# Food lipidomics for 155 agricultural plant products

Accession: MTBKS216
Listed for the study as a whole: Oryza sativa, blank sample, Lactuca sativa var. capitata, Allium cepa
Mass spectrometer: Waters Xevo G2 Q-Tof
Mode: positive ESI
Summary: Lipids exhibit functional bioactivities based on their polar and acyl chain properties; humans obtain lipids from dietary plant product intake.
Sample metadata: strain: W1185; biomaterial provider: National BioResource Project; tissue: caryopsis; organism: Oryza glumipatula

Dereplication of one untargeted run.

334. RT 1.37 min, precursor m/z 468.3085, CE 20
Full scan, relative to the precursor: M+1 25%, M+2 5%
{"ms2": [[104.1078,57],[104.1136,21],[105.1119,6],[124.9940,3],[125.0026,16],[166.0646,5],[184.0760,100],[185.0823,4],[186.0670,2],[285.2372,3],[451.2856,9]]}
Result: [M]+ of LPC 14:0, C22H47NO7P; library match, given at the level the spectrum supports.
Fragment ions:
- 184.0760 C12H10NO+
- 104.1078 C5H14NO+

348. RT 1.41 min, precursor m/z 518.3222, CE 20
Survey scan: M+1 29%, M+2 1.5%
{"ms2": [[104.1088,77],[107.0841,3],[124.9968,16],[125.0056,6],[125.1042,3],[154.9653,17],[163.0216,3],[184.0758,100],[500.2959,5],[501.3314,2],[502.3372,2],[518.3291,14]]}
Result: [M+H]+ of LPC 18:3, C26H48NO7P; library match, given at the level the spectrum supports.
Fragment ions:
- 518.3291 precursor
- 184.0758 C12H10NO+

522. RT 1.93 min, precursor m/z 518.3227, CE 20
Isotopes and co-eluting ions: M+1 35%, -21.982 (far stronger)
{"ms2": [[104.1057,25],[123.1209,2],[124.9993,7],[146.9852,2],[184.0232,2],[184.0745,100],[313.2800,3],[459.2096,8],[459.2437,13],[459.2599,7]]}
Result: Ion formula C24H50NNaO7P+; adduct and structure open. Class: Glycerophospholipids. This ion alone may not settle the call. (p = 0.97).
Fragment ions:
- 104.1057 C5H14NO+

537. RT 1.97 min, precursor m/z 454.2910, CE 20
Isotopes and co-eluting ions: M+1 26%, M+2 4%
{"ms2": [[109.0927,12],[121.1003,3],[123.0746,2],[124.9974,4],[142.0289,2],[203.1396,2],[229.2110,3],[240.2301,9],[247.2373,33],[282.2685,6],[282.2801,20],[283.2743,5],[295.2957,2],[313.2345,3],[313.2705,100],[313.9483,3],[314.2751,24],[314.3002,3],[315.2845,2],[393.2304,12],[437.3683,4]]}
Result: Lipid: LPE 16:0 (C21H44NO7P, [M+H]+).
Fragment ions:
- 282.2801 C18H36NO+

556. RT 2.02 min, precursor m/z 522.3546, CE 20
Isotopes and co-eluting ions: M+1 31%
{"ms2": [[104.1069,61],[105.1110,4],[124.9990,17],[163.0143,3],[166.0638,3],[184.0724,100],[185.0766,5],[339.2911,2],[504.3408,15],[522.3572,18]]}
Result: [M+H]+ of LPC 18:1, C26H52NO7P (rule-based lipid annotation). The chain is known only by its carbons and double bonds.
Fragment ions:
- 522.3572 precursor
- 504.3408 C26H51NO6P+ (loss of H2O)
- 184.0724 C5H15NO4P+
- 124.9990 C2H6O4P+
- 104.1069 C5H14NO+

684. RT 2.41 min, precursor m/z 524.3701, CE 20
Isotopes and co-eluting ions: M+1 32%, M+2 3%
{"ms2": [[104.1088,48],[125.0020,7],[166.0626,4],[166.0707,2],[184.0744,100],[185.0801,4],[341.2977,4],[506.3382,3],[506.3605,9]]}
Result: C26H54NO7P, seen as [M+H]+: LPC 18:0. Compound class: lysophosphatidylcholine.
Fragment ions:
- 506.3605 C26H53NO6P+ (loss of H2O)
- 166.0626 C5H13NO3P+

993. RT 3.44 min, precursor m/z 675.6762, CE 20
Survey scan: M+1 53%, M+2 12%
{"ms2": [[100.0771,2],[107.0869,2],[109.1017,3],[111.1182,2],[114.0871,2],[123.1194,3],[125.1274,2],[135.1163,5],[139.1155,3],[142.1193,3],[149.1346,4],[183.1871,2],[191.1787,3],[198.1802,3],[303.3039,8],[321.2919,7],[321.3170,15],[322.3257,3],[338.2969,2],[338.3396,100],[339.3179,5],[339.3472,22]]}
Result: Ion formula C44H87N2O2+; adduct and structure open. Class: Fatty Acyls. (p = 0.99).
Fragment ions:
- 338.3396 C22H44NO+
- 321.3170 C22H41O+
- 321.2919 C20H37N2O+
- 303.3039 C22H39+
- 135.1163 C10H15+

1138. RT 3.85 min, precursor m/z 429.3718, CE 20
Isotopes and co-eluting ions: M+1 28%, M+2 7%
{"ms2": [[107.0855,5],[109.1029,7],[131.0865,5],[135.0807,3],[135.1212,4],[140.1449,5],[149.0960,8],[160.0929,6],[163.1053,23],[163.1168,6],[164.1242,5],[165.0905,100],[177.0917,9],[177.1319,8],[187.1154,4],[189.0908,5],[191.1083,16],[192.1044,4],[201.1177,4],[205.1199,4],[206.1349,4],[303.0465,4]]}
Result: Ion formula C29H49O2+; adduct and structure open. (p = 0.95).
Fragment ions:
- 191.1083 C12H15O2+
- 189.0908 C12H13O2+
- 177.0917 C11H13O2+
- 165.0905 C10H13O2+
- 149.0960 C10H13O+
- 131.0865 C10H11+
- 107.0855 C8H11+

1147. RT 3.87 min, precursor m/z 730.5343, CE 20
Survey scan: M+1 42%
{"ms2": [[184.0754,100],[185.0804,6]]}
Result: Level 3: PC 32:2 | C40H76NO8P | [M+H]+.
Fragment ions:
- 184.0754 C12H10NO+

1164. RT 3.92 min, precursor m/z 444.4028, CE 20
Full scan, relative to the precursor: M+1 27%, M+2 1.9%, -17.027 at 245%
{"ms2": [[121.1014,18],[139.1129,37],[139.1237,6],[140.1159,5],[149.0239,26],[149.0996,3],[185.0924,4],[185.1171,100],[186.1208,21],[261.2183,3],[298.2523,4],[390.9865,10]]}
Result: Likely formula C26H50O4 ([M+NH4]+, ion C26H54NO4+). Class: Fatty Acyls. (p = 0.96).
Fragment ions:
- 185.1171 C10H17O3+
- 139.1129 C9H15O+
- 121.1014 C9H13+

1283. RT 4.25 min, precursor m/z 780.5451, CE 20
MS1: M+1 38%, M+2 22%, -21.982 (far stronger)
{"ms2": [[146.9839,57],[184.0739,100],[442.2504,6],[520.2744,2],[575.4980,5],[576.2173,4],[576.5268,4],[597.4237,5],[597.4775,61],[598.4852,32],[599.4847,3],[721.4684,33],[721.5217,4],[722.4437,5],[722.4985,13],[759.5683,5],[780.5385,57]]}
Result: Unknown.

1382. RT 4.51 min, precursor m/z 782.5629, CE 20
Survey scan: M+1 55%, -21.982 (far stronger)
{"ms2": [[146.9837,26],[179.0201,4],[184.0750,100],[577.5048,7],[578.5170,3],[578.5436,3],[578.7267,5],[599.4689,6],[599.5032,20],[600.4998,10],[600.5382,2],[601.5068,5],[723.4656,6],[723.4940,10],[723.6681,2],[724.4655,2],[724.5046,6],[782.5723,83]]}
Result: Ion formula C42H82NNaO8P+; adduct and structure open. Class: Glycerophospholipids. (p = 0.97).
Fragment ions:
- 782.5723 precursor
- 723.4940 C39H73NaO8P+ (loss of C3H9N)
- 184.0750 C12H10NO+
- 146.9837 C4H4O4P+

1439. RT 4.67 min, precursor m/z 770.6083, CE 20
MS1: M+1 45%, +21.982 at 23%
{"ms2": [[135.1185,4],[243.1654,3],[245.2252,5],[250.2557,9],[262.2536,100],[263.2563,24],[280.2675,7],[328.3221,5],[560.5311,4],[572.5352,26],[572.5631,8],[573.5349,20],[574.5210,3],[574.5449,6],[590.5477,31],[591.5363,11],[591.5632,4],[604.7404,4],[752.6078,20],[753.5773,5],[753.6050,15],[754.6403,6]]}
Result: Ion formula C44H84NO9+; adduct and structure open. Class: Sphingolipids. (p = 1.00).
Fragment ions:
- 752.6078 C44H82NO8+ (loss of H2O)
- 591.5363 C38H71O4+
- 590.5477 C38H72NO3+
- 574.5449 C34H72NO5+
- 572.5631 C35H74NO4+
- 328.3221 C20H42NO2+
- 262.2536 C18H32N+
- 245.2252 C18H29+

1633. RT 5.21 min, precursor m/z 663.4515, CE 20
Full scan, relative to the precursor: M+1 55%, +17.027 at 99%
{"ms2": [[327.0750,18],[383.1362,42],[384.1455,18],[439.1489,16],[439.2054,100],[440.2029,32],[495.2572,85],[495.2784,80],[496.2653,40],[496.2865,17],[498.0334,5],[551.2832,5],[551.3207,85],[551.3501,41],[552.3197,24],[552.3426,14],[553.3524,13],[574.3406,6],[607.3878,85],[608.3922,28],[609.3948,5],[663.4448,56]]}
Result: No confident match or formula.

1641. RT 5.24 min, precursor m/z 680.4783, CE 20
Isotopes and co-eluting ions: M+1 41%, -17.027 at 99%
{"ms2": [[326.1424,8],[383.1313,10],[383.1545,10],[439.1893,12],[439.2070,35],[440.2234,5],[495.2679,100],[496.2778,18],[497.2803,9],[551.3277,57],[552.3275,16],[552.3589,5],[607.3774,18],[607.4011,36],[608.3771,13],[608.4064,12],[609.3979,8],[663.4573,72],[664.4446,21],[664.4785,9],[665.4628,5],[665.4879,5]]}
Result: Ion formula C42H67NO4P+; adduct and structure open. This ion alone may not settle the call. (p = 0.95).
Fragment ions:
- 664.4446 C41H63NO4P+ (loss of CH4)
- 663.4573 C42H64O4P+ (loss of NH3)
- 552.3589 C34H51NO3P+
- 552.3275 C33H47NO4P+
- 551.3277 C34H48O4P+
- 495.2679 C30H40O4P+
- 439.2070 C26H32O4P+

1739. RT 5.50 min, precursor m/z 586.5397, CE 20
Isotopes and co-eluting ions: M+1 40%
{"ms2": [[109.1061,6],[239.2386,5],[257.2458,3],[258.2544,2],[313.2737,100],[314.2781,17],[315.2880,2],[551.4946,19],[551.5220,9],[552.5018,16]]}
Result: Likely formula C35H68O5 ([M+NH4]+, ion C35H72NO5+). Class: Glycerolipids. (p = 1.00).
Fragment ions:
- 552.5018 C34H66NO4+ (loss of CH6O)
- 313.2737 C19H37O3+
- 239.2386 C16H31O+

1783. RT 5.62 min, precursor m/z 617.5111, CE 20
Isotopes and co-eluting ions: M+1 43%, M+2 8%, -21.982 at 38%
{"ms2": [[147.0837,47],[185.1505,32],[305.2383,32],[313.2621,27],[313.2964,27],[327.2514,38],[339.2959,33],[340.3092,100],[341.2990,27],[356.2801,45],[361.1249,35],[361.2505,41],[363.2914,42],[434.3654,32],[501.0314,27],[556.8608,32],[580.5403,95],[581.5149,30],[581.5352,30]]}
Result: Unassigned.

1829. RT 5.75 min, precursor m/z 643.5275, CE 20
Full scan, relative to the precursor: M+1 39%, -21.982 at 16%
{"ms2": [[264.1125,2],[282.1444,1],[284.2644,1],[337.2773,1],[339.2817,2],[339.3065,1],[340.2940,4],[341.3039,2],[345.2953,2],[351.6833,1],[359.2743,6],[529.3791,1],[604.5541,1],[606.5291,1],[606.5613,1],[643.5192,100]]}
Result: No confident match or formula.

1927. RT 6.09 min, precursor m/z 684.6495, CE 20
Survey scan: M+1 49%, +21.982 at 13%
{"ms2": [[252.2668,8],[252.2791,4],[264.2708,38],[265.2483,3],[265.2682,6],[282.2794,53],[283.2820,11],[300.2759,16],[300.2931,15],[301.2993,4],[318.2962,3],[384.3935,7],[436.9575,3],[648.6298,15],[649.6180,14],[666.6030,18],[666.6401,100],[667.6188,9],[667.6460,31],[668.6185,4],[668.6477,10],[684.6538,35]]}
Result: Ion formula C42H86NO5+; adduct and structure open. Class: Sphingolipids. (p = 1.00).
Fragment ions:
- 684.6538 precursor
- 667.6188 C42H83O5+ (loss of NH3)
- 666.6401 C42H84NO4+ (loss of H2O)
- 649.6180 C42H81O4+ (loss of H2O + NH3)
- 648.6298 C42H82NO3+ (loss of 2 H2O)
- 282.2794 C18H36NO+
- 264.2708 C18H34N+
- 252.2668 C17H34N+

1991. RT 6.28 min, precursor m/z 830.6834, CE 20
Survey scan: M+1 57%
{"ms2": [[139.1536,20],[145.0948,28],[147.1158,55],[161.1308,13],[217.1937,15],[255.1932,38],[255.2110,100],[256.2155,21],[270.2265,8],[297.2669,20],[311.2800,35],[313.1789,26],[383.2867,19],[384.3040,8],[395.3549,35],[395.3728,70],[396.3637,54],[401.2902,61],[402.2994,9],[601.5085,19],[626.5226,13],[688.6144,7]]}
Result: Ion formula C51H92NO7+; adduct and structure open. Class: Steroids and steroid derivatives. (p = 0.97).
Fragment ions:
- 402.2994 C25H40NO3+
- 401.2902 C22H41O6+
- 396.3637 C28H46N+
- 313.1789 C20H25O3+
- 255.2110 C19H27+
- 217.1937 C16H25+
- 147.1158 C11H15+

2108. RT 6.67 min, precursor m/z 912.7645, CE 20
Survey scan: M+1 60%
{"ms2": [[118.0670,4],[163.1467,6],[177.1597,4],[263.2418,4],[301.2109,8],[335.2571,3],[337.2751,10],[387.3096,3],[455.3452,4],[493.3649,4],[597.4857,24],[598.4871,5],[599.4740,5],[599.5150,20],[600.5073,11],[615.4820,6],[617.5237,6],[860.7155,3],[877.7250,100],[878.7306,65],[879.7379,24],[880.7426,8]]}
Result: Ion formula C57H102NO7+; adduct and structure open. Class: Glycerolipids. (p = 0.91).
Fragment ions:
- 878.7306 C56H96NO6+ (loss of CH6O)
- 877.7250 C57H97O6+ (loss of H2O + NH3)
- 597.4857 C39H65O4+
- 337.2751 C21H37O3+

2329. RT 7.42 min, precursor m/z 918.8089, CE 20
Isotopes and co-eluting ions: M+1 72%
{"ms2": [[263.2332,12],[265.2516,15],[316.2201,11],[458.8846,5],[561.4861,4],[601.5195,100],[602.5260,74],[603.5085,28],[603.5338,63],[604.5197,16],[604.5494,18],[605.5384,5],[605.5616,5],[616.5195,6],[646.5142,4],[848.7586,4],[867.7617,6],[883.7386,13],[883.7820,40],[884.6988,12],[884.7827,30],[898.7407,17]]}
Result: Ion formula C57H108NO7+; adduct and structure open. Class: Glycerolipids. (p = 0.95).
Fragment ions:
- 883.7820 C57H103O6+ (loss of H2O + NH3)
- 616.5195 C35H70NO7+
- 604.5494 C35H74NO6+
- 604.5197 C34H70NO7+
- 603.5338 C39H71O4+
- 601.5195 C39H69O4+
- 265.2516 C18H33O+

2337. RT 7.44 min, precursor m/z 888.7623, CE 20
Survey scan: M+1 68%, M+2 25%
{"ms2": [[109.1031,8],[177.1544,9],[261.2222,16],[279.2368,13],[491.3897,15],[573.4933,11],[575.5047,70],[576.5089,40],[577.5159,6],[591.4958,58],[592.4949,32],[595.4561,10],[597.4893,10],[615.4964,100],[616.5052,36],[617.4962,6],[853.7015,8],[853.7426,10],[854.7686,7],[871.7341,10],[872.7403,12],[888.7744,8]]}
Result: Ion formula C55H102NO7+; adduct and structure open. Class: Glycerolipids. (p = 1.00).
Fragment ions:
- 888.7744 precursor
- 872.7403 C54H98NO7+ (loss of CH4)
- 871.7341 C55H99O7+ (loss of NH3)
- 615.4964 C39H67O5+
- 595.4561 C35H63O7+
- 592.4949 C36H66NO5+
- 591.4958 C37H67O5+
- 577.5159 C37H69O4+
- 575.5047 C37H67O4+
- 261.2222 C18H29O+

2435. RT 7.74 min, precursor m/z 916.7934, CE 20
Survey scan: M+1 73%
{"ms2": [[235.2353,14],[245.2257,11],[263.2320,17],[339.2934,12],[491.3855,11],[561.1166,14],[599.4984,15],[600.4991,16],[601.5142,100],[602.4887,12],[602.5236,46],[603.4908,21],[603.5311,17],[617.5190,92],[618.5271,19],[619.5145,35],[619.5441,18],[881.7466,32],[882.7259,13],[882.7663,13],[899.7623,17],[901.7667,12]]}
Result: Ion formula C57H106NO7+; adduct and structure open. Class: Glycerolipids. (p = 0.96).
Fragment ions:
- 618.5271 C35H72NO7+
- 617.5190 C39H69O5+
- 603.5311 C39H71O4+
- 601.5142 C39H69O4+
- 600.4991 C38H66NO4+
- 599.4984 C39H67O4+
- 491.3855 C34H51O2+
- 245.2257 C18H29+

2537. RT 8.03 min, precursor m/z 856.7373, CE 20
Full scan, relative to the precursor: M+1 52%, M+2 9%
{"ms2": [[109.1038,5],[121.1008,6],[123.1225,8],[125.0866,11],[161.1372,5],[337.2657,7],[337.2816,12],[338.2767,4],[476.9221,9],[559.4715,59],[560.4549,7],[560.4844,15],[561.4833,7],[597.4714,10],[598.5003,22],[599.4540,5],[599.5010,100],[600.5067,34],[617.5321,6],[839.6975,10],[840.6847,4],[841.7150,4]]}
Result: Ion formula C54H98NO6+; adduct and structure open. Class: Glycerolipids. (p = 0.98).
Fragment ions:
- 599.5010 C39H67O4+
- 598.5003 C35H68NO6+
- 561.4833 C36H65O4+
- 560.4844 C32H66NO6+
- 559.4715 C36H63O4+
- 121.1008 C9H13+
